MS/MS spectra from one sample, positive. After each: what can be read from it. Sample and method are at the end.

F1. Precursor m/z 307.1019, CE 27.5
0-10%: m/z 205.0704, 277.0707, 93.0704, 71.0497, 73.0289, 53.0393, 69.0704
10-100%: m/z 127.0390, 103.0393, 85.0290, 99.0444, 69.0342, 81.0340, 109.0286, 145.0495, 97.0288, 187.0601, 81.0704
The ion is C12H19O9+.
Peak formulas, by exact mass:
  53.0393: C4H5+
  69.0342: C4H5O+
  69.0704: C5H9+
  71.0497: C4H7O+
  73.0289: C3H5O2+
  81.0340: C5H5O+
  81.0704: C6H9+
  85.0290: C4H5O2+
  93.0704: C7H9+
  97.0288: C5H5O2+
  99.0444: C5H7O2+
  103.0393: C4H7O3+
  109.0286: C6H5O2+ (C6H14O7 lost)
  127.0390: C6H7O3+ (C6H12O6 lost)
  145.0495: C6H9O4+ (C6H10O5 lost)
  187.0601: C8H11O5+ (C4H8O4 lost)
  205.0704: C8H13O6+ (C4H6O3 lost)

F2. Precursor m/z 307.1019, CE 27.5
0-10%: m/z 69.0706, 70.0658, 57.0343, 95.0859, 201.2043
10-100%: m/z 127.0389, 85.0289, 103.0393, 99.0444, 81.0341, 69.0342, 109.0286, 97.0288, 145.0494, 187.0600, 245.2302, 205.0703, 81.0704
The ion is C12H19O9+.
Peak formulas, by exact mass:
  57.0343: C3H5O+
  69.0342: C4H5O+
  69.0706: C5H9+
  81.0341: C5H5O+
  81.0704: C6H9+
  85.0289: C4H5O2+
  95.0859: C7H11+
  97.0288: C5H5O2+
  99.0444: C5H7O2+
  103.0393: C4H7O3+
  109.0286: C6H5O2+ (C6H14O7 lost)
  127.0389: C6H7O3+ (C6H12O6 lost)
  145.0494: C6H9O4+ (C6H10O5 lost)
  187.0600: C8H11O5+ (C4H8O4 lost)
  205.0703: C8H13O6+ (C4H6O3 lost)

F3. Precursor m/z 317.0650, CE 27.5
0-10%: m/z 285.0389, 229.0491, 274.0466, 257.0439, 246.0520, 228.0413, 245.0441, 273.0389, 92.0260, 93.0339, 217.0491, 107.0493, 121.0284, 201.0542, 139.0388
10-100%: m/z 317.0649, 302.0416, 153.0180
The ion is C16H13O7+. Likely class: Flavonoids.
Peak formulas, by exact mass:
  92.0260: C6H4O+•
  93.0339: C6H5O+
  107.0493: C7H7O+
  121.0284: C7H5O2+ (C9H8O5 lost)
  139.0388: C7H7O3+ (C9H6O4 lost)
  153.0180: C7H5O4+ (C9H8O3 lost)
  201.0542: C12H9O3+ (C4H4O4 lost)
  217.0491: C12H9O4+ (C4H4O3 lost)
  228.0413: C13H8O4+•
  229.0491: C13H9O4+ (C3H4O3 lost)
  245.0441: C13H9O5+ (C3H4O2 lost)
  246.0520: C13H10O5+•
  257.0439: C14H9O5+ (C2H4O2 lost)
  273.0389: C14H9O6+ (C2H4O lost)
  274.0466: C14H10O6+•
  285.0389: C15H9O6+ (CH4O lost)
  302.0416: C15H10O7+•
  317.0649: precursor

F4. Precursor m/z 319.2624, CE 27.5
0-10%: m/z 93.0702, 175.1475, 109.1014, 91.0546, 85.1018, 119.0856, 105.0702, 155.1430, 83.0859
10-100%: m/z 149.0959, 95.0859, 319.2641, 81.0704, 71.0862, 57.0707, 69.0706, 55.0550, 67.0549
The ion is C21H35O2+.
Peak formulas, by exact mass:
  55.0550: C4H7+
  57.0707: C4H9+
  67.0549: C5H7+
  69.0706: C5H9+
  71.0862: C5H11+
  81.0704: C6H9+
  83.0859: C6H11+
  85.1018: C6H13+
  91.0546: C7H7+
  93.0702: C7H9+
  95.0859: C7H11+
  105.0702: C8H9+
  109.1014: C8H13+
  119.0856: C9H11+
  149.0959: C10H13O+ (C11H22O lost)
  155.1430: C10H19O+ (C11H16O lost)
  175.1475: C13H19+ (C8H16O2 lost)
  319.2641: precursor

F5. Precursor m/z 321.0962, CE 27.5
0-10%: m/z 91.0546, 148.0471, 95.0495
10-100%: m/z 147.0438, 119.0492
C16H17O7+; most likely C16H16O7 as [M+H]+. No structure assigned.
Ranked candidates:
  O=C(C=Cc1ccc(O)cc1)OC12CC(O)C(O)C(C1)OC2=O as [M+H]+ (0.10)
  O=C(C=Cc1ccc(O)cc1)OC1CC(O)(C(=O)O)CC(O)C1O as [M+H-H2O]+ (0.07)
  4-p-Coumaroyl-1,5-quinolactone, O=C(C=Cc1ccc(O)cc1)OC1C(O)CC2(O)CC1OC2=O as [M+H]+ (0.06)
  O=C(C=Cc1ccc(O)cc1)OC1CC(C(=O)O)=CC(O)C1O as [M+H]+ (0.05)
  3-p-Coumaroyl-1,5-quinolactone, O=C(C=Cc1ccc(O)cc1)OC1CC2(O)CC(OC2=O)C1O as [M+H]+ (0.05)
  other (0.67)
Peak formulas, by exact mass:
  91.0546: C7H7+
  119.0492: C8H7O+
  147.0438: C9H7O2+ (C7H10O5 lost)

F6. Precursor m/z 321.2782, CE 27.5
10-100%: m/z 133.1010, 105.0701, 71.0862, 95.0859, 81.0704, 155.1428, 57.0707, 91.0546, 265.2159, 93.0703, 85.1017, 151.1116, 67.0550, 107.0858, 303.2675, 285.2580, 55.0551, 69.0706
The ion is C21H37O2+.
Peak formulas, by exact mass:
  55.0551: C4H7+
  57.0707: C4H9+
  67.0550: C5H7+
  69.0706: C5H9+
  71.0862: C5H11+
  81.0704: C6H9+
  85.1017: C6H13+
  91.0546: C7H7+
  93.0703: C7H9+
  95.0859: C7H11+
  105.0701: C8H9+
  107.0858: C8H11+
  133.1010: C10H13+ (C11H24O2 lost)
  151.1116: C10H15O+ (C11H22O lost)
  155.1428: C10H19O+ (C11H18O lost)
  265.2159: C17H29O2+ (C4H8 lost)
  285.2580: C21H33+ (2 H2O lost)
  303.2675: C21H35O+ (H2O lost)

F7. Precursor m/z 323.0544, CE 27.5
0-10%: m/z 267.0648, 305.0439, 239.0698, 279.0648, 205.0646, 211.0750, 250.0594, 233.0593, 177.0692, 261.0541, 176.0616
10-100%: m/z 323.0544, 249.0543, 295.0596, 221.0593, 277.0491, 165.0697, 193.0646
C18H11O6+; most likely C18H10O6 as [M+H]+. No structure assigned.
Peak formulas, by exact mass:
  177.0692: C14H9+ (C4H2O6 lost)
  193.0646: C14H9O+ (C4H2O5 lost)
  205.0646: C15H9O+ (C3H2O5 lost)
  221.0593: C15H9O2+ (C3H2O4 lost)
  233.0593: C16H9O2+ (C2H2O4 lost)
  239.0698: C15H11O3+ (C3O3 lost)
  249.0543: C16H9O3+ (C2H2O3 lost)
  261.0541: C17H9O3+ (CH2O3 lost)
  267.0648: C16H11O4+ (C2O2 lost)
  277.0491: C17H9O4+ (CH2O2 lost)
  279.0648: C17H11O4+ (CO2 lost)
  295.0596: C17H11O5+ (CO lost)
  323.0544: precursor

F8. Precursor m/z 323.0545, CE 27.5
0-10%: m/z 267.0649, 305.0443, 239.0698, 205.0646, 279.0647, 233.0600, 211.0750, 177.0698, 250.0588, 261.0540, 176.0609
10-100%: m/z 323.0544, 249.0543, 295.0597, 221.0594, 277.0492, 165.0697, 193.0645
C18H11O6+; most likely C18H10O6 as [M+H]+. No structure assigned.
Peak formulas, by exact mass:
  177.0698: C14H9+ (C4H2O6 lost)
  193.0645: C14H9O+ (C4H2O5 lost)
  205.0646: C15H9O+ (C3H2O5 lost)
  221.0594: C15H9O2+ (C3H2O4 lost)
  233.0600: C16H9O2+ (C2H2O4 lost)
  239.0698: C15H11O3+ (C3O3 lost)
  249.0543: C16H9O3+ (C2H2O3 lost)
  261.0540: C17H9O3+ (CH2O3 lost)
  267.0649: C16H11O4+ (C2O2 lost)
  277.0492: C17H9O4+ (CH2O2 lost)
  279.0647: C17H11O4+ (CO2 lost)
  295.0597: C17H11O5+ (CO lost)
  323.0544: precursor

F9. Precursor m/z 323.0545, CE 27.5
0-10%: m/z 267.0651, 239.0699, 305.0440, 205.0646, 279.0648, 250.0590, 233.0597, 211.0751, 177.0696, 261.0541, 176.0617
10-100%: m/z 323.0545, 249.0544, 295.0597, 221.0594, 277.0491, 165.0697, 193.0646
C18H11O6+; most likely C18H10O6 as [M+H]+. No structure assigned.
Peak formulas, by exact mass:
  177.0696: C14H9+ (C4H2O6 lost)
  193.0646: C14H9O+ (C4H2O5 lost)
  205.0646: C15H9O+ (C3H2O5 lost)
  221.0594: C15H9O2+ (C3H2O4 lost)
  233.0597: C16H9O2+ (C2H2O4 lost)
  239.0699: C15H11O3+ (C3O3 lost)
  249.0544: C16H9O3+ (C2H2O3 lost)
  261.0541: C17H9O3+ (CH2O3 lost)
  267.0651: C16H11O4+ (C2O2 lost)
  277.0491: C17H9O4+ (CH2O2 lost)
  279.0648: C17H11O4+ (CO2 lost)
  295.0597: C17H11O5+ (CO lost)
  323.0545: precursor

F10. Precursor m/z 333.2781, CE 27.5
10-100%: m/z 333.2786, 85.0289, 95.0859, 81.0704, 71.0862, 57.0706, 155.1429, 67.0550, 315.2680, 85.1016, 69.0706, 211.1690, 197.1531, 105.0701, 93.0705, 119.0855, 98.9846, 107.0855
The ion is C22H37O2+.
Peak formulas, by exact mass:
  57.0706: C4H9+
  67.0550: C5H7+
  69.0706: C5H9+
  71.0862: C5H11+
  81.0704: C6H9+
  85.0289: C4H5O2+
  85.1016: C6H13+
  93.0705: C7H9+
  95.0859: C7H11+
  105.0701: C8H9+
  107.0855: C8H11+
  119.0855: C9H11+
  155.1429: C10H19O+ (C12H18O lost)
  197.1531: C12H21O2+ (C10H16 lost)
  211.1690: C13H23O2+ (C9H14 lost)
  315.2680: C22H35O+ (H2O lost)
  333.2786: precursor

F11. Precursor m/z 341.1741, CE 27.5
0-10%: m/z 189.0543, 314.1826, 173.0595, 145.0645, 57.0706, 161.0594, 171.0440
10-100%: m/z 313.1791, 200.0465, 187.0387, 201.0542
The ion is C21H25O4+.
Peak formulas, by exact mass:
  57.0706: C4H9+
  145.0645: C10H9O+ (C11H16O3 lost)
  161.0594: C10H9O2+ (C11H16O2 lost)
  173.0595: C11H9O2+ (C10H16O2 lost)
  187.0387: C11H7O3+ (C10H18O lost)
  189.0543: C11H9O3+ (C10H16O lost)
  200.0465: C12H8O3+•
  201.0542: C12H9O3+ (C9H16O lost)
  313.1791: C20H25O3+ (CO lost)

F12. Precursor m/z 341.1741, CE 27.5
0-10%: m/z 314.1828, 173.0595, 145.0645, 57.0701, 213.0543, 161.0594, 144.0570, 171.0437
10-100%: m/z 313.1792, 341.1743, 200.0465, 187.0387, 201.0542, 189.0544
The ion is C21H25O4+.
Peak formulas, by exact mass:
  57.0701: C4H9+
  145.0645: C10H9O+ (C11H16O3 lost)
  161.0594: C10H9O2+ (C11H16O2 lost)
  173.0595: C11H9O2+ (C10H16O2 lost)
  187.0387: C11H7O3+ (C10H18O lost)
  189.0544: C11H9O3+ (C10H16O lost)
  200.0465: C12H8O3+•
  201.0542: C12H9O3+ (C9H16O lost)
  213.0543: C13H9O3+ (C8H16O lost)
  313.1792: C20H25O3+ (CO lost)
  341.1743: precursor

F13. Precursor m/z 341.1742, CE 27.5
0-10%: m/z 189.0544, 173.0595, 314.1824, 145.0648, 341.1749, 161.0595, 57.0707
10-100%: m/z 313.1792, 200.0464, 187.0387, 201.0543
The ion is C21H25O4+.
Peak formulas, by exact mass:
  145.0648: C10H9O+ (C11H16O3 lost)
  161.0595: C10H9O2+ (C11H16O2 lost)
  173.0595: C11H9O2+ (C10H16O2 lost)
  187.0387: C11H7O3+ (C10H18O lost)
  189.0544: C11H9O3+ (C10H16O lost)
  200.0464: C12H8O3+•
  201.0543: C12H9O3+ (C9H16O lost)
  313.1792: C20H25O3+ (CO lost)
  341.1749: precursor

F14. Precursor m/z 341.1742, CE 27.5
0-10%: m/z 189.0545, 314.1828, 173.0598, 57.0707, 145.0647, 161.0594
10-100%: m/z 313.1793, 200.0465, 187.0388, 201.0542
The ion is C21H25O4+.
Peak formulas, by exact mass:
  57.0707: C4H9+
  173.0598: C11H9O2+ (C10H16O2 lost)
  187.0388: C11H7O3+ (C10H18O lost)
  189.0545: C11H9O3+ (C10H16O lost)
  200.0465: C12H8O3+•
  201.0542: C12H9O3+ (C9H16O lost)
  313.1793: C20H25O3+ (CO lost)

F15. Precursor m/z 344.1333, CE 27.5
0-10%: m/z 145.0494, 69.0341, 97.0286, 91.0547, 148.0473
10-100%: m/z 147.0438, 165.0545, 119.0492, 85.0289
C15H22NO8+; most likely C15H18O8 as [M+NH4]+. No structure assigned.
Ranked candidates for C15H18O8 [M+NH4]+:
  O=C(O)C=Cc1ccc(OC2OC(CO)C(O)C(O)C2O)cc1 (0.30)
  Coumaroyl Hexoside, O=C(C=Cc1ccc(O)cc1)OC1OC(CO)C(O)C(O)C1O (0.08)
  O=C(O)C=Cc1ccccc1OC1OC(CO)C(O)C(O)C1O (0.05)
  other (0.57)
Peak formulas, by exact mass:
  69.0341: C4H5O+
  85.0289: C4H5O2+
  119.0492: C8H7O+
  145.0494: C6H9O4+ (C9H13NO4 lost)
  147.0438: C9H7O2+ (C6H15NO6 lost)
  165.0545: C9H9O3+ (C6H13NO5 lost)

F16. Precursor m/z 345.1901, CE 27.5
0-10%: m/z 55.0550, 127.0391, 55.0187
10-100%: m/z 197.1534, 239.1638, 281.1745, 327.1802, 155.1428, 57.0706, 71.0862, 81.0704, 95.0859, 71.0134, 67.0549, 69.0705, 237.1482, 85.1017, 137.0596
C17H29O7+; most likely C17H28O7 as [M+H]+. No structure assigned.
Peak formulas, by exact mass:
  55.0187: C3H3O+
  55.0550: C4H7+
  57.0706: C4H9+
  67.0549: C5H7+
  69.0705: C5H9+
  71.0134: C3H3O2+
  71.0862: C5H11+
  81.0704: C6H9+
  85.1017: C6H13+
  95.0859: C7H11+
  127.0391: C6H7O3+
  137.0596: C8H9O2+
  155.1428: C10H19O+ (C7H10O6 lost)
  197.1534: C12H21O2+ (C5H8O5 lost)
  237.1482: C14H21O3+ (C3H8O4 lost)
  239.1638: C14H23O3+ (C3H6O4 lost)
  281.1745: C16H25O4+ (CH2O2 + H2O lost)
  327.1802: C17H27O6+ (H2O lost)

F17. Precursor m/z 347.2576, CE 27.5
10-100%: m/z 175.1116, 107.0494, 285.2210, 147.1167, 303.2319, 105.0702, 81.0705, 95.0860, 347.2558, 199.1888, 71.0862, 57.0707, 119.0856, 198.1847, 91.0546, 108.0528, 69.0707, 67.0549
The ion is C22H35O3+.
Peak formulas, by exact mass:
  57.0707: C4H9+
  67.0549: C5H7+
  69.0707: C5H9+
  71.0862: C5H11+
  81.0705: C6H9+
  91.0546: C7H7+
  95.0860: C7H11+
  105.0702: C8H9+
  107.0494: C7H7O+
  119.0856: C9H11+
  147.1167: C11H15+
  175.1116: C12H15O+ (C10H20O2 lost)
  285.2210: C20H29O+ (C2H6O2 lost)
  303.2319: C20H31O2+ (C2H4O lost)
  347.2558: precursor

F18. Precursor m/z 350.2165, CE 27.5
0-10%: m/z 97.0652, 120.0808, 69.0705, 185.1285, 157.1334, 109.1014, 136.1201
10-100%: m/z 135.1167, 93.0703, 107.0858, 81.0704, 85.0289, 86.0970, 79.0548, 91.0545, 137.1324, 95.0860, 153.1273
The ion is C16H32NO7+. Likely class: Prenol lipids.
Peak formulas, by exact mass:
  69.0705: C5H9+
  79.0548: C6H7+
  81.0704: C6H9+
  85.0289: C4H5O2+
  91.0545: C7H7+
  93.0703: C7H9+
  95.0860: C7H11+
  97.0652: C6H9O+
  107.0858: C8H11+
  109.1014: C8H13+
  135.1167: C10H15+
  137.1324: C10H17+
  153.1273: C10H17O+ (C6H15NO6 lost)

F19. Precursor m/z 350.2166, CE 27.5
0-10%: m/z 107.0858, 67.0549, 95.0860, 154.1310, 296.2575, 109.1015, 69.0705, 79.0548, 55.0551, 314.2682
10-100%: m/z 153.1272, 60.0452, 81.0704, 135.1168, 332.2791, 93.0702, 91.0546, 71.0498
The ion is C16H32NO7+.
Peak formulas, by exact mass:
  55.0551: C4H7+
  67.0549: C5H7+
  69.0705: C5H9+
  71.0498: C4H7O+
  79.0548: C6H7+
  81.0704: C6H9+
  91.0546: C7H7+
  93.0702: C7H9+
  95.0860: C7H11+
  107.0858: C8H11+
  109.1015: C8H13+
  135.1168: C10H15+
  153.1272: C10H17O+ (C6H15NO6 lost)

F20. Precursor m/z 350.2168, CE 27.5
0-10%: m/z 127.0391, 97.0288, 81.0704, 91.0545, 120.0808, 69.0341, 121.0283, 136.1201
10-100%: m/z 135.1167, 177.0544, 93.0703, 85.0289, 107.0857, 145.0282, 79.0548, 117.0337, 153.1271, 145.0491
C16H32NO7+; most likely C16H28O7 as [M+NH4]+. No structure assigned. Likely class: Prenol lipids.
Peak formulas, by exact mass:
  69.0341: C4H5O+
  79.0548: C6H7+
  81.0704: C6H9+
  85.0289: C4H5O2+
  91.0545: C7H7+
  93.0703: C7H9+
  97.0288: C5H5O2+
  107.0857: C8H11+
  117.0337: C8H5O+
  121.0283: C7H5O2+
  127.0391: C6H7O3+
  135.1167: C10H15+
  145.0282: C9H5O2+
  145.0491: C6H9O4+
  153.1271: C10H17O+ (C6H15NO6 lost)
  177.0544: C10H9O3+ (C6H23NO4 lost)

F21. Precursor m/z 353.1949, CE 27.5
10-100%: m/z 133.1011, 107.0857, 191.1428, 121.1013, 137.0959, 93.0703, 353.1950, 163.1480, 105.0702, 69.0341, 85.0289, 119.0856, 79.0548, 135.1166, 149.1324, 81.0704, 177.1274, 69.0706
Level 4: C19H28O6 | [M+H]+.
Peak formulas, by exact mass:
  69.0341: C4H5O+
  69.0706: C5H9+
  79.0548: C6H7+
  81.0704: C6H9+
  85.0289: C4H5O2+
  93.0703: C7H9+
  105.0702: C8H9+
  107.0857: C8H11+
  119.0856: C9H11+
  121.1013: C9H13+
  133.1011: C10H13+
  135.1166: C10H15+
  137.0959: C9H13O+
  149.1324: C11H17+
  163.1480: C12H19+ (C7H10O6 lost)
  177.1274: C12H17O+ (C7H12O5 lost)
  191.1428: C13H19O+ (C6H10O5 lost)
  353.1950: precursor

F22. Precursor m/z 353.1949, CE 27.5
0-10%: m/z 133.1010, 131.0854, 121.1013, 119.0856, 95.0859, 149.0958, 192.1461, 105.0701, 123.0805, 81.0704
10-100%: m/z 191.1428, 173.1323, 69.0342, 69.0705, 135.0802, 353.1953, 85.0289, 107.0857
The ion is C19H29O6+.
Peak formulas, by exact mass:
  69.0342: C4H5O+
  69.0705: C5H9+
  81.0704: C6H9+
  85.0289: C4H5O2+
  95.0859: C7H11+
  105.0701: C8H9+
  107.0857: C8H11+
  119.0856: C9H11+
  121.1013: C9H13+
  123.0805: C8H11O+
  131.0854: C10H11+
  133.1010: C10H13+
  135.0802: C9H11O+
  149.0958: C10H13O+
  173.1323: C13H17+ (C6H12O6 lost)
  191.1428: C13H19O+ (C6H10O5 lost)
  353.1953: precursor

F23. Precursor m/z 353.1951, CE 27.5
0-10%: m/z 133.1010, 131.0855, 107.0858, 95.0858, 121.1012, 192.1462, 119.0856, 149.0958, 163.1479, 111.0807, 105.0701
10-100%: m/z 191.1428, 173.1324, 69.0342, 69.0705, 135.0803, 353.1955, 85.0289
The ion is C19H29O6+.
Peak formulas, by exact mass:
  69.0342: C4H5O+
  69.0705: C5H9+
  85.0289: C4H5O2+
  95.0858: C7H11+
  105.0701: C8H9+
  107.0858: C8H11+
  111.0807: C7H11O+
  119.0856: C9H11+
  121.1012: C9H13+
  131.0855: C10H11+
  133.1010: C10H13+
  135.0803: C9H11O+
  149.0958: C10H13O+
  163.1479: C12H19+ (C7H10O6 lost)
  173.1324: C13H17+ (C6H12O6 lost)
  191.1428: C13H19O+ (C6H10O5 lost)
  353.1955: precursor

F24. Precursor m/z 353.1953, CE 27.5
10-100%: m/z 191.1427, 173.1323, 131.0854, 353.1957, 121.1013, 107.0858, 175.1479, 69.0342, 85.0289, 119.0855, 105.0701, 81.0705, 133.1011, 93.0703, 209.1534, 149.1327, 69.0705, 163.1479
The ion is C19H29O6+.
Peak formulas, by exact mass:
  69.0342: C4H5O+
  69.0705: C5H9+
  81.0705: C6H9+
  85.0289: C4H5O2+
  93.0703: C7H9+
  105.0701: C8H9+
  107.0858: C8H11+
  119.0855: C9H11+
  121.1013: C9H13+
  131.0854: C10H11+
  133.1011: C10H13+
  149.1327: C11H17+
  163.1479: C12H19+ (C7H10O6 lost)
  173.1323: C13H17+ (C6H12O6 lost)
  175.1479: C13H19+ (C6H10O6 lost)
  191.1427: C13H19O+ (C6H10O5 lost)
  209.1534: C13H21O2+ (C6H8O4 lost)
  353.1957: precursor

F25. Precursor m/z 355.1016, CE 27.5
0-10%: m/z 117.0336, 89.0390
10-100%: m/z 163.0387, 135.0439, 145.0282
Putatively Chlorogenic Acid (C16H18O9, [M+H]+): C(=O)(C=Cc1ccc(O)c(O)c1)OC1CC(O)(C(=O)O)CC(O)C1O Ambiguous: Cryptochlorogenic acid (O=C(C=Cc1ccc(O)c(O)c1)OC1C(O)CC(O)(C(=O)O)CC1O) fits too. Compound class: Organooxygen compounds.
Peak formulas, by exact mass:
  89.0390: C7H5+
  117.0336: C8H5O+
  135.0439: C8H7O2+
  145.0282: C9H5O2+
  163.0387: C9H7O3+ (C7H12O6 lost)

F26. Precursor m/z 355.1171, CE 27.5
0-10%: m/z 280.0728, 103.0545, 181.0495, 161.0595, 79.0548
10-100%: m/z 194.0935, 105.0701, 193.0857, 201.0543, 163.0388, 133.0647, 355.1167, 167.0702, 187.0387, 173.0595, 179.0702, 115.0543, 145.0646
C20H19O6+; most likely C20H18O6 as [M+H]+. No structure assigned.
Peak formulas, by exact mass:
  79.0548: C6H7+
  103.0545: C8H7+
  105.0701: C8H9+
  115.0543: C9H7+
  133.0647: C9H9O+
  145.0646: C10H9O+
  161.0595: C10H9O2+ (C10H10O4 lost)
  163.0388: C9H7O3+ (C11H12O3 lost)
  167.0702: C9H11O3+ (C11H8O3 lost)
  173.0595: C11H9O2+ (C9H10O4 lost)
  179.0702: C10H11O3+ (C10H8O3 lost)
  181.0495: C9H9O4+ (C11H10O2 lost)
  187.0387: C11H7O3+ (C9H12O3 lost)
  193.0857: C11H13O3+ (C9H6O3 lost)
  194.0935: C11H14O3+•
  201.0543: C12H9O3+ (C8H10O3 lost)
  355.1167: precursor

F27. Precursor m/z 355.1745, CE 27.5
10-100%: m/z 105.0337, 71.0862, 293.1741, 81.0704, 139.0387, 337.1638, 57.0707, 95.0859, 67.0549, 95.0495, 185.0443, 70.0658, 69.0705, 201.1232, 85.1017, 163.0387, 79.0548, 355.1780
Ion C18H27O7+; neutral C18H26O7, RDBE 6; structure open.
Peak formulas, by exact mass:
  57.0707: C4H9+
  67.0549: C5H7+
  69.0705: C5H9+
  71.0862: C5H11+
  79.0548: C6H7+
  81.0704: C6H9+
  85.1017: C6H13+
  95.0495: C6H7O+
  95.0859: C7H11+
  105.0337: C7H5O+
  139.0387: C7H7O3+
  163.0387: C9H7O3+ (C9H20O4 lost)
  185.0443: C8H9O5+ (C10H18O2 lost)
  293.1741: C17H25O4+ (CH2O3 lost)
  337.1638: C18H25O6+ (H2O lost)
  355.1780: precursor

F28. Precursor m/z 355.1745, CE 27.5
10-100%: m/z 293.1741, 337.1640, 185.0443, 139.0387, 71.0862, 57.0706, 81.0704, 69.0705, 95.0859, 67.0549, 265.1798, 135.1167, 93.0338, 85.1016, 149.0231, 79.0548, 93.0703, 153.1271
The ion is C18H27O7+.
Peak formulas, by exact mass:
  57.0706: C4H9+
  67.0549: C5H7+
  69.0705: C5H9+
  71.0862: C5H11+
  79.0548: C6H7+
  81.0704: C6H9+
  85.1016: C6H13+
  93.0338: C6H5O+
  93.0703: C7H9+
  95.0859: C7H11+
  135.1167: C10H15+
  139.0387: C7H7O3+
  149.0231: C8H5O3+
  153.1271: C10H17O+
  185.0443: C8H9O5+ (C10H18O2 lost)
  265.1798: C16H25O3+ (C2H2O4 lost)
  293.1741: C17H25O4+ (CH2O3 lost)
  337.1640: C18H25O6+ (H2O lost)

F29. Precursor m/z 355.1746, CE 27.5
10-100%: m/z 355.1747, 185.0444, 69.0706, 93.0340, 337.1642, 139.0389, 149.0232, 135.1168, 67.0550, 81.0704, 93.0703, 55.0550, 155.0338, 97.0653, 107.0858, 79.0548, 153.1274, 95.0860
The ion is C18H27O7+.
Peak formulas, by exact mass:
  55.0550: C4H7+
  67.0550: C5H7+
  69.0706: C5H9+
  79.0548: C6H7+
  81.0704: C6H9+
  93.0340: C6H5O+
  93.0703: C7H9+
  95.0860: C7H11+
  97.0653: C6H9O+
  107.0858: C8H11+
  135.1168: C10H15+
  139.0389: C7H7O3+
  149.0232: C8H5O3+
  153.1274: C10H17O+
  155.0338: C7H7O4+
  185.0444: C8H9O5+ (C10H18O2 lost)
  337.1642: C18H25O6+ (H2O lost)
  355.1747: precursor

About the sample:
Organism listed for the study: Houttuynia cordata
Acquired on: Q Exactive
Project: Reference metabolome of Houttuynia cordata, several tissues, redundant spectra removed
